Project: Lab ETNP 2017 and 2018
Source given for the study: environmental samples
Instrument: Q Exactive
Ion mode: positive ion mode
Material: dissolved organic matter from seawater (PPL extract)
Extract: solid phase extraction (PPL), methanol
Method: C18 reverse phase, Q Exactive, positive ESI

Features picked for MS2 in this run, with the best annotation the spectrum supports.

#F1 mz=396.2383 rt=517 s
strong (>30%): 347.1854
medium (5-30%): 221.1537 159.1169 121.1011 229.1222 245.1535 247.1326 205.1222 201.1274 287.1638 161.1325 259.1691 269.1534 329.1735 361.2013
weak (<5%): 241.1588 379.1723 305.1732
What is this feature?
Likely formula C21H30O6 ([M+NH4]+, ion C21H34NO6+). (p = 0.99).
Peak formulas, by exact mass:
m/z 121.1011 C9H13+
m/z 159.1169 C12H15+
m/z 161.1325 C12H17+
m/z 201.1274 C14H17O+
m/z 205.1222 C13H17O2+
m/z 221.1537 C14H21O2+
m/z 245.1535 C16H21O2+
m/z 247.1326 C15H19O3+
m/z 259.1691 C17H23O2+
m/z 269.1534 C18H21O2+
m/z 287.1638 C18H23O3+
m/z 347.1854 C20H27O5+
m/z 361.2013 C21H29O5+

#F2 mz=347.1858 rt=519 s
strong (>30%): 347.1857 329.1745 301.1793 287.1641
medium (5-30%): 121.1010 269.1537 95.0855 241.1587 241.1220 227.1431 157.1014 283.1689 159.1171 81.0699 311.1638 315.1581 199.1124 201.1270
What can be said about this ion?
Ion formula C20H27O5+; adduct and structure open. (p = 1.00).
Peak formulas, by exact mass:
m/z 81.0699 C6H9+
m/z 95.0855 C7H11+
m/z 121.1010 C9H13+
m/z 157.1014 C12H13+
m/z 159.1171 C12H15+
m/z 199.1124 C14H15O+
m/z 201.1270 C14H17O+
m/z 227.1431 C16H19O+
m/z 241.1220 C16H17O2+
m/z 241.1587 C17H21O+
m/z 269.1537 C18H21O2+
m/z 283.1689 C19H23O2+
m/z 287.1641 C18H23O3+
m/z 301.1793 C19H25O3+
m/z 311.1638 C20H23O3+
m/z 315.1581 C19H23O4+
m/z 329.1745 C20H25O4+
m/z 347.1857 precursor

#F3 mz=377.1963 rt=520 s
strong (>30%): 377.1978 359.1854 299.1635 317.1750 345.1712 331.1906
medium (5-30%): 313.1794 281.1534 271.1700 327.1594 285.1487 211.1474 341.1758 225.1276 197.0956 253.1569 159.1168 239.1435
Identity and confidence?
Ion formula C21H29O6+; adduct and structure open. (p = 1.00).
Peak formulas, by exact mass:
m/z 159.1168 C12H15+
m/z 197.0956 C14H13O+
m/z 211.1474 C16H19+
m/z 225.1276 C16H17O+
m/z 239.1435 C17H19O+
m/z 271.1700 C18H23O2+
m/z 281.1534 C19H21O2+
m/z 285.1487 C18H21O3+
m/z 299.1635 C19H23O3+
m/z 313.1794 C20H25O3+
m/z 317.1750 C19H25O4+
m/z 327.1594 C20H23O4+
m/z 331.1906 C20H27O4+
m/z 341.1758 C21H25O4+
m/z 359.1854 C21H27O5+
m/z 377.1978 precursor

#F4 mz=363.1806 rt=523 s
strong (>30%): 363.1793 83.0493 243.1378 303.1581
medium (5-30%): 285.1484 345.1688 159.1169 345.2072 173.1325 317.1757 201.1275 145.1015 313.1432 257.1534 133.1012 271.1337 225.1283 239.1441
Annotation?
Likely formula C20H26O6 ([M+H]+, ion C20H27O6+). (p = 0.84).
Peak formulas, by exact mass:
m/z 83.0493 C5H7O+
m/z 133.1012 C10H13+
m/z 145.1015 C11H13+
m/z 159.1169 C12H15+
m/z 173.1325 C13H17+
m/z 201.1275 C14H17O+
m/z 225.1283 C16H17O+
m/z 243.1378 C16H19O2+
m/z 257.1534 C17H21O2+
m/z 271.1337 C17H19O3+
m/z 285.1484 C18H21O3+
m/z 303.1581 C18H23O4+
m/z 313.1432 C19H21O4+
m/z 317.1757 C19H25O4+
m/z 345.1688 C20H25O5+
m/z 363.1793 precursor

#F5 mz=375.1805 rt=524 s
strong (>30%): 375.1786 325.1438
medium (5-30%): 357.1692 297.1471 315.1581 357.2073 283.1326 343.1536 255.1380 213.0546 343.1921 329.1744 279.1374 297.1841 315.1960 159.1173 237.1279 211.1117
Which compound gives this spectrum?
Ion formula C21H27O6+; adduct and structure open. (p = 1.00).
Peak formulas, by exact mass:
m/z 159.1173 C12H15+
m/z 211.1117 C15H15O+
m/z 213.0546 C13H9O3+
m/z 237.1279 C17H17O+
m/z 255.1380 C17H19O2+
m/z 279.1374 C19H19O2+
m/z 283.1326 C18H19O3+
m/z 297.1841 C20H25O2+
m/z 315.1581 C19H23O4+
m/z 325.1438 C20H21O4+
m/z 329.1744 C20H25O4+
m/z 343.1536 C20H23O5+
m/z 357.1692 C21H25O5+
m/z 375.1786 precursor
